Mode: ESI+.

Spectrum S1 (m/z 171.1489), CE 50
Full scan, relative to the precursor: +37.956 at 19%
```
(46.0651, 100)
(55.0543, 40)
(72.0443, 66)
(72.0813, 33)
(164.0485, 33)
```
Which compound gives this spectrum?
Likely formula C9H18N2O ([M+H]+, ion C9H19N2O+). Likely class: Organic carbonic acids and derivatives. Retention 18.2 min.
Ranked candidates for C9H18N2O [M+H]+: 1-Cyclohexyl-3-ethylurea, CCNC(=O)NC1CCCCC1, p=10% | CC(C)C(N)C(=O)N1CCCC1, p=4% | none of these, p=86%
Assigned peaks: 72.0813 C4H10N+ (C5H9NO lost) | 72.0443 C3H6NO+ (C6H13N lost) | 55.0543 C4H7+ | 46.0651 C2H8N+

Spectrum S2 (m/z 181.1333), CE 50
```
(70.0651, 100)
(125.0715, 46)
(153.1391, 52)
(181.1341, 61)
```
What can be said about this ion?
Composition C10H17N2O+; not identified further. Retention 18.3 min.
Assigned peaks: 181.1341 precursor | 153.1391 C9H17N2+ (CO lost) | 125.0715 C6H9N2O+ (C4H8 lost) | 70.0651 C4H8N+

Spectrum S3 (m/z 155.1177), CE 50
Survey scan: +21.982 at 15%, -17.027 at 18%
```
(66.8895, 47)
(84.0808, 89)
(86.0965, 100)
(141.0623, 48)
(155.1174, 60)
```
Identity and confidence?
Composition C8H15N2O+; not identified further. Retention 18.4 min.
Assigned peaks: 155.1174 precursor | 86.0965 C5H12N+ (C3H3NO lost) | 84.0808 C5H10N+ (C3H5NO lost)

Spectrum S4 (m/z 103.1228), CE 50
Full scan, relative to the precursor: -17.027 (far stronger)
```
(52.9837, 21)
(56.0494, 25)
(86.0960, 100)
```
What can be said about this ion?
Likely formula C5H14N2 ([M+H]+, ion C5H15N2+). Likely class: Organonitrogen compounds. Retention 18.6 min.
Ranked candidates for C5H14N2 [M+H]+: Cadaverine, NCCCCCN, p=34% | N-Isopropylethylenediamine, CC(C)NCCN, p=5% | Dimethylaminopropylamine, CN(C)CCCN, p=5% | none of these, p=56%
Assigned peaks: 86.0960 C5H12N+ (NH3 lost) | 56.0494 C3H6N+ (C2H9N lost)

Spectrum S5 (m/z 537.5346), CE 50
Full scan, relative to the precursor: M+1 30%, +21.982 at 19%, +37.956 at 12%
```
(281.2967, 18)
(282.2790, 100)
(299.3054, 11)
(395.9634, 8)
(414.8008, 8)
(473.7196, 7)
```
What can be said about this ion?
Likely formula C34H68N2O2 ([M+H]+, ion C34H69N2O2+). Likely class: Fatty Acyls. Retention 18.7 min.
Ranked candidates for C34H68N2O2 [M+H]+: N-[2-(hexadecanoylamino)ethyl]hexadecanamide, CCCCCCCCCCCCCCCC(=O)NCCNC(=O)CCCCCCCCCCCCCCC, p=55% | 2-hexyl-N-[2-(2-hexyldecanoylamino)ethyl]decanamide, CCCCCCCCC(CCCCCC)C(=O)NCCNC(=O)C(CCCCCC)CCCCCCCC, p=4% | none of these, p=41%
Assigned peaks: 299.3054 C18H39N2O+ | 282.2790 C18H36NO+

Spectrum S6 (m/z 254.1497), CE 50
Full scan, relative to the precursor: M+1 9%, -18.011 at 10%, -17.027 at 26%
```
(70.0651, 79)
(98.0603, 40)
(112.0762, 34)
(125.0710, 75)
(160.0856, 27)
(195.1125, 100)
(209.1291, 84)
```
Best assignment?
Composition C12H20N3O3+; not identified further. Likely class: Carboxylic acids and derivatives. Retention 18.7 min.
Assigned peaks: 209.1291 C11H17N2O2+ (CH3NO lost) | 195.1125 C10H15N2O2+ (C2H5NO lost) | 125.0710 C6H9N2O+ | 112.0762 C6H10NO+ | 98.0603 C5H8NO+ | 70.0651 C4H8N+

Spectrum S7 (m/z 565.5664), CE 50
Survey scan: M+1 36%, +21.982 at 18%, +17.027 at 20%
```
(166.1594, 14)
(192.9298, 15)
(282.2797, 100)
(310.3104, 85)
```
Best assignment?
Composition C36H73N2O2+; not identified further. Retention 18.8 min.
Ranked candidates for C36H72N2O2 [M+H]+: N-[2-(hexadecanoylamino)ethyl]octadecanamide, CCCCCCCCCCCCCCCCCC(=O)NCCNC(=O)CCCCCCCCCCCCCCC, p=28% | N-[4-(hexadecanoylamino)butyl]hexadecanamide, CCCCCCCCCCCCCCCC(=O)NCCCCNC(=O)CCCCCCCCCCCCCCC, p=4% | none of these, p=68%
Assigned peaks: 310.3104 C20H40NO+ | 282.2797 C18H36NO+ | 166.1594 C11H20N+

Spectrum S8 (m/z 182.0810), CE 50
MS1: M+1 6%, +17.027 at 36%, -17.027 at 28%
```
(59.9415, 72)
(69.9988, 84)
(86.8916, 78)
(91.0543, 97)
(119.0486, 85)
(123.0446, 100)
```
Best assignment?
Composition C9H12NO3+; not identified further. Retention 18.8 min.
Assigned peaks: 123.0446 C7H7O2+ (C2H5NO lost) | 119.0486 C8H7O+ (CH5NO2 lost) | 91.0543 C7H7+ (C2H5NO3 lost)

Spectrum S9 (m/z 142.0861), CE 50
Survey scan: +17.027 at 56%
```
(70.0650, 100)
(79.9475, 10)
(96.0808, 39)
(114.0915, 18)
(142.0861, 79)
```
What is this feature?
Composition C7H12NO2+; not identified further. Retention 19.2 min.
Ranked candidates for C7H11NO2 [M+H]+: CC1OC(=O)C2CCCN12, p=18% | none of these, p=82%
Assigned peaks: 142.0861 precursor | 114.0915 C6H12NO+ (CO lost) | 96.0808 C6H10N+ (CH2O2 lost) | 70.0650 C4H8N+ (C3H4O2 lost)

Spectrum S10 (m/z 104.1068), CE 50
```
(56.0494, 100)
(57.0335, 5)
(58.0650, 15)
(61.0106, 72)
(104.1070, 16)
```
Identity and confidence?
Composition C5H14NO+; not identified further. Likely class: Organonitrogen compounds. Retention 19.3 min.
Assigned peaks: 104.1070 precursor | 58.0650 C3H8N+ (C2H6O lost) | 57.0335 C3H5O+ (C2H9N lost) | 56.0494 C3H6N+ (C2H8O lost)

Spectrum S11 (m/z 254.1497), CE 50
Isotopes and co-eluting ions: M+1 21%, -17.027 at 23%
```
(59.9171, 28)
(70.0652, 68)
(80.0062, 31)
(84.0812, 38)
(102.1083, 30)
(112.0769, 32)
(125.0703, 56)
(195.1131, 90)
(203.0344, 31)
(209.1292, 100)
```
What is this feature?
Composition C12H20N3O3+; not identified further. Likely class: Carboxylic acids and derivatives. Retention 19.5 min.
Assigned peaks: 209.1292 C11H17N2O2+ (CH3NO lost) | 195.1131 C10H15N2O2+ (C2H5NO lost) | 125.0703 C6H9N2O+ | 84.0812 C5H10N+ | 70.0652 C4H8N+

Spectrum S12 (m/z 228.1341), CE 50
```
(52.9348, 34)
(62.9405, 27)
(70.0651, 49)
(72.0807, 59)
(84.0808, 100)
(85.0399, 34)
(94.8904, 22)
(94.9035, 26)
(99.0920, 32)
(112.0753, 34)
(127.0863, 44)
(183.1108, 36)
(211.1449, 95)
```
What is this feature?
Composition C10H18N3O3+; not identified further. This ion alone may not settle the call. Retention 19.5 min.
Assigned peaks: 127.0863 C6H11N2O+ | 112.0753 C6H10NO+ | 99.0920 C5H11N2+ | 85.0399 C3H5N2O+ | 84.0808 C5H10N+ | 72.0807 C4H10N+ | 70.0651 C4H8N+

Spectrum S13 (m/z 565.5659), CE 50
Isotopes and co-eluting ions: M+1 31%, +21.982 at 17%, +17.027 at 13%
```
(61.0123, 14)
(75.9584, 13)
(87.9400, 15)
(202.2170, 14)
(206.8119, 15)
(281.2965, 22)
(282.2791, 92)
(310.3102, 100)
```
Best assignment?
Likely formula C36H72N2O2 ([M+H]+, ion C36H73N2O2+). Retention 19.7 min.
Ranked candidates for C36H72N2O2 [M+H]+: N-[2-(hexadecanoylamino)ethyl]octadecanamide, CCCCCCCCCCCCCCCCCC(=O)NCCNC(=O)CCCCCCCCCCCCCCC, p=52% | none of these, p=48%
Assigned peaks: 310.3102 C20H40NO+ | 282.2791 C18H36NO+ | 202.2170 C12H28NO+

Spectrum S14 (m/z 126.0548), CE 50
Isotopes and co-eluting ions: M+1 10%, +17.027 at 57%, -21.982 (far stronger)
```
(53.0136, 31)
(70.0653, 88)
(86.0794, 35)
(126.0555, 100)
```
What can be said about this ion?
Composition C6H8NO2+; not identified further. Retention 19.7 min.
Assigned peaks: 126.0555 precursor | 70.0653 C4H8N+ (C2O2 lost)

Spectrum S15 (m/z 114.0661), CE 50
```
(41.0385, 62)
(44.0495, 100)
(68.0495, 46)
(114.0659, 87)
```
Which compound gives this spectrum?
Likely formula C4H7N3O ([M+H]+, ion C4H8N3O+). Retention 19.8 min.
Ranked candidates for C4H7N3O [M+H]+: Creatinine, CN1CC(=O)NC1=N, p=16% | none of these, p=84%
Assigned peaks: 114.0659 precursor | 44.0495 C2H6N+ (C2H2N2O lost) | 41.0385 C3H5+ (CH3N3O lost)

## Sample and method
Organism or sample type: Escherichia coli
Mass spectrometer: Thermo Orbitrap Exploris 240
Time: 2 h
Material: culture supernatant
Strain: clinical isolate
Treatment: untreated growth control
Sample: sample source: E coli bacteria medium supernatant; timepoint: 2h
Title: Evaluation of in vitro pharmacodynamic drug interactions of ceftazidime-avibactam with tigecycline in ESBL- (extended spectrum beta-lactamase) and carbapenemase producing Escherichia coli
